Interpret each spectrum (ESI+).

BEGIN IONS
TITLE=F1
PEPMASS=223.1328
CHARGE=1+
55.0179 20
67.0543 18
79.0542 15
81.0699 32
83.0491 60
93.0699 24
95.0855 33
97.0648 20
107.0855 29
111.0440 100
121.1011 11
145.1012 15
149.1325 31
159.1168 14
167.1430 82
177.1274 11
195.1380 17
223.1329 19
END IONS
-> The ion is C13H19O3+. Possibly formed in the source. Estimated probability 1.00. Eluted at 543 s.
Annotated peaks: 223.1329 = C13H19O3+ (precursor); 195.1380 = C12H19O2+; 177.1274 = C12H17O+; 167.1430 = C11H19O+; 159.1168 = C12H15+; 149.1325 = C11H17+; 145.1012 = C11H13+; 111.0440 = C6H7O2+; 107.0855 = C8H11+; 97.0648 = C6H9O+; 95.0855 = C7H11+; 93.0699 = C7H9+; 83.0491 = C5H7O+; 81.0699 = C6H9+; 79.0542 = C6H7+; 67.0543 = C5H7+; 55.0179 = C3H3O+

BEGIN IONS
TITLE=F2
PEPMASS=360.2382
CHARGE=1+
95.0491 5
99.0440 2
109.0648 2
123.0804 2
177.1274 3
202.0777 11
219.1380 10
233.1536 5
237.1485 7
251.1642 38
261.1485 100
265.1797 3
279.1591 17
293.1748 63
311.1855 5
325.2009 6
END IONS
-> Likely formula C18H30O6 ([M+NH4]+, ion C18H34NO6+). Estimated probability 1.00. Eluted at 544 s.
Annotated peaks: 325.2009 = C18H29O5+; 311.1855 = C17H27O5+; 293.1748 = C17H25O4+; 279.1591 = C16H23O4+; 261.1485 = C16H21O3+; 251.1642 = C15H23O3+; 233.1536 = C15H21O2+; 95.0491 = C6H7O+

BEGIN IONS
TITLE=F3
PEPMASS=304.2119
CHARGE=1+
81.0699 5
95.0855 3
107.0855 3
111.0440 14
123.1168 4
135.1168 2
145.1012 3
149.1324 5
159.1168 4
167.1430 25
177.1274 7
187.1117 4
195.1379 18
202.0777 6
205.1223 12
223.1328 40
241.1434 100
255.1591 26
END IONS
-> Likely formula C15H26O5 ([M+NH4]+, ion C15H30NO5+). Estimated probability 0.98. Eluted at 544 s.
Annotated peaks: 255.1591 = C14H23O4+; 241.1434 = C13H21O4+; 223.1328 = C13H19O3+; 205.1223 = C13H17O2+; 195.1379 = C12H19O2+; 187.1117 = C13H15O+; 177.1274 = C12H17O+; 167.1430 = C11H19O+; 159.1168 = C12H15+; 149.1324 = C11H17+; 111.0440 = C6H7O2+; 81.0699 = C6H9+

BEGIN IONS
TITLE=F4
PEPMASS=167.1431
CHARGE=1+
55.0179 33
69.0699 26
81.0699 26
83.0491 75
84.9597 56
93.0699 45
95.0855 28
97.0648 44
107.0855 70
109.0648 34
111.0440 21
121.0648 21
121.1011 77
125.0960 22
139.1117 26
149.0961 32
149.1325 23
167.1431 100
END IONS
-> The ion is C11H19O+. Estimated probability 1.00. May be an in-source fragment of F1. Eluted at 544 s.
Annotated peaks: 167.1431 = C11H19O+ (precursor); 149.1325 = C11H17+; 139.1117 = C9H15O+; 125.0960 = C8H13O+; 109.0648 = C7H9O+; 107.0855 = C8H11+; 97.0648 = C6H9O+; 95.0855 = C7H11+; 93.0699 = C7H9+; 83.0491 = C5H7O+; 81.0699 = C6H9+; 69.0699 = C5H9+; 55.0179 = C3H3O+

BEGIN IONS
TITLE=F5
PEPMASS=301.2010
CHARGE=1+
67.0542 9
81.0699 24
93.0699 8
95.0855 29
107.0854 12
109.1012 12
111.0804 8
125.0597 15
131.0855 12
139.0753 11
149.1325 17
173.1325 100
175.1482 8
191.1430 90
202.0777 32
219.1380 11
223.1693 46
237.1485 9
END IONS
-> Likely formula C16H28O5 ([M+H]+, ion C16H29O5+). Estimated probability 0.96. Eluted at 545 s.
Annotated peaks: 237.1485 = C14H21O3+; 223.1693 = C14H23O2+; 219.1380 = C14H19O2+; 191.1430 = C13H19O+; 175.1482 = C13H19+; 173.1325 = C13H17+; 149.1325 = C11H17+; 139.0753 = C8H11O2+; 131.0855 = C10H11+; 125.0597 = C7H9O2+; 111.0804 = C7H11O+; 109.1012 = C8H13+; 107.0854 = C8H11+; 95.0855 = C7H11+; 93.0699 = C7H9+; 81.0699 = C6H9+; 67.0542 = C5H7+

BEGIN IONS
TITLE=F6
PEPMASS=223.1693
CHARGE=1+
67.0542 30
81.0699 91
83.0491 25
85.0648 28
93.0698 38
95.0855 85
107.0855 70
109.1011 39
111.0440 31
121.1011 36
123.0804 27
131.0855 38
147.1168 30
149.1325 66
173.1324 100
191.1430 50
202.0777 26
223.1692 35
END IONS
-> The ion is C14H23O2+. Estimated probability 1.00. Eluted at 546 s.
Annotated peaks: 223.1692 = C14H23O2+ (precursor); 191.1430 = C13H19O+; 173.1324 = C13H17+; 149.1325 = C11H17+; 147.1168 = C11H15+; 111.0440 = C6H7O2+; 109.1011 = C8H13+; 107.0855 = C8H11+; 95.0855 = C7H11+; 93.0698 = C7H9+; 85.0648 = C5H9O+; 83.0491 = C5H7O+; 81.0699 = C6H9+; 67.0542 = C5H7+

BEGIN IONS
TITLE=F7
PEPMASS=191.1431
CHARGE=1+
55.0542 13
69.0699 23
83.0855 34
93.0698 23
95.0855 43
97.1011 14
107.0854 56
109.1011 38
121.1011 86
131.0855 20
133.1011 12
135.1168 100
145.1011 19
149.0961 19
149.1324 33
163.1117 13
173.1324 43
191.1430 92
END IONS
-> The ion is C13H19O+. Estimated probability 1.00. Eluted at 546 s.
Annotated peaks: 191.1430 = C13H19O+ (precursor); 173.1324 = C13H17+; 163.1117 = C11H15O+; 149.1324 = C11H17+; 149.0961 = C10H13O+; 145.1011 = C11H13+; 135.1168 = C10H15+; 133.1011 = C10H13+; 131.0855 = C10H11+; 109.1011 = C8H13+; 107.0854 = C8H11+; 97.1011 = C7H13+; 95.0855 = C7H11+; 93.0698 = C7H9+; 83.0855 = C6H11+; 69.0699 = C5H9+; 55.0542 = C4H7+

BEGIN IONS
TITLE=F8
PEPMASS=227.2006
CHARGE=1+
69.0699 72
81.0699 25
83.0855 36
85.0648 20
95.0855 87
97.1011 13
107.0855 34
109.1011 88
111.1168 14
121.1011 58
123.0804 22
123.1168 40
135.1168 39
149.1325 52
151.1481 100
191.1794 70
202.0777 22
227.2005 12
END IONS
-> Likely formula C14H26O2 ([M+H]+, ion C14H27O2+). Estimated probability 0.95. Eluted at 547 s.
Annotated peaks: 227.2005 = C14H27O2+ (precursor); 191.1794 = C14H23+; 151.1481 = C11H19+; 149.1325 = C11H17+; 123.1168 = C9H15+; 111.1168 = C8H15+; 109.1011 = C8H13+; 107.0855 = C8H11+; 97.1011 = C7H13+; 95.0855 = C7H11+; 85.0648 = C5H9O+; 83.0855 = C6H11+; 81.0699 = C6H9+; 69.0699 = C5H9+

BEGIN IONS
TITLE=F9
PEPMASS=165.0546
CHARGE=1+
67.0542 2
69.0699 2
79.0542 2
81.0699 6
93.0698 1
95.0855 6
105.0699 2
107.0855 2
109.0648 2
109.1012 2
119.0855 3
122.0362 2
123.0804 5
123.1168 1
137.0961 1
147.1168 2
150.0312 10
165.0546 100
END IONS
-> The ion is C9H9O3+. Estimated probability 0.97. Eluted at 548 s.
Annotated peaks: 165.0546 = C9H9O3+ (precursor); 150.0312 = C8H6O3+•; 122.0362 = C7H6O2+•; 109.0648 = C7H9O+; 93.0698 = C7H9+; 81.0699 = C6H9+; 79.0542 = C6H7+; 67.0542 = C5H7+

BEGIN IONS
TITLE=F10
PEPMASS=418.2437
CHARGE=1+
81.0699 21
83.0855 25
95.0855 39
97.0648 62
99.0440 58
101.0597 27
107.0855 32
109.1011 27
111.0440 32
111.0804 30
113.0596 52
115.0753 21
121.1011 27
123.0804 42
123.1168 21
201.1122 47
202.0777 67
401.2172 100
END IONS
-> Likely formula C20H32O8 ([M+NH4]+, ion C20H36NO8+). Estimated probability 0.94. Eluted at 548 s.
Annotated peaks: 401.2172 = C20H33O8+; 201.1122 = C10H17O4+; 123.1168 = C9H15+; 115.0753 = C6H11O2+; 113.0596 = C6H9O2+; 111.0804 = C7H11O+; 111.0440 = C6H7O2+; 109.1011 = C8H13+; 107.0855 = C8H11+; 101.0597 = C5H9O2+; 99.0440 = C5H7O2+; 97.0648 = C6H9O+; 95.0855 = C7H11+; 83.0855 = C6H11+; 81.0699 = C6H9+

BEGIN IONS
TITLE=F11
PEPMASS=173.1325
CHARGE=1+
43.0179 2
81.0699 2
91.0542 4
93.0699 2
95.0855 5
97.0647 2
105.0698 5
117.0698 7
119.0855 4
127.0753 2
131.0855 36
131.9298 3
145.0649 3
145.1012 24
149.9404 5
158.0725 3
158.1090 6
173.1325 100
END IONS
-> The ion is C13H17+. Estimated probability 1.00. Eluted at 550 s.
Annotated peaks: 173.1325 = C13H17+ (precursor); 158.1090 = C12H14+•; 145.1012 = C11H13+; 131.0855 = C10H11+; 119.0855 = C9H11+; 117.0698 = C9H9+; 105.0698 = C8H9+; 95.0855 = C7H11+; 93.0699 = C7H9+; 91.0542 = C7H7+; 81.0699 = C6H9+

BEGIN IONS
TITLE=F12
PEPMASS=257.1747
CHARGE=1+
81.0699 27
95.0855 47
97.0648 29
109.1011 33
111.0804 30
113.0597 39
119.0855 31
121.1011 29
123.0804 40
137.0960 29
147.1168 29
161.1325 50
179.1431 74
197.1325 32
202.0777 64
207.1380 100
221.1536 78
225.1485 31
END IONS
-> Ion formula probably C14H25O4+. Estimated probability 0.88. Eluted at 550 s.
Annotated peaks: 225.1485 = C13H21O3+; 221.1536 = C14H21O2+; 207.1380 = C13H19O2+; 179.1431 = C12H19O+; 161.1325 = C12H17+; 147.1168 = C11H15+; 137.0960 = C9H13O+; 119.0855 = C9H11+; 113.0597 = C6H9O2+; 111.0804 = C7H11O+; 109.1011 = C8H13+; 97.0648 = C6H9O+; 95.0855 = C7H11+; 81.0699 = C6H9+

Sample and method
Mass spectrometer: Orbitrap Exploris 120
Preparation in this study: Positive mode LC-MS/MS on an Orbitrap Exploris 120, data-dependent MS2 acquisition.
Run details: method: positive mode, MS2, Orbitrap Exploris 120; material: algal extract mixed with marine dissolved organic matter
Title: DOM Interlab LCMS Study - Lab 19
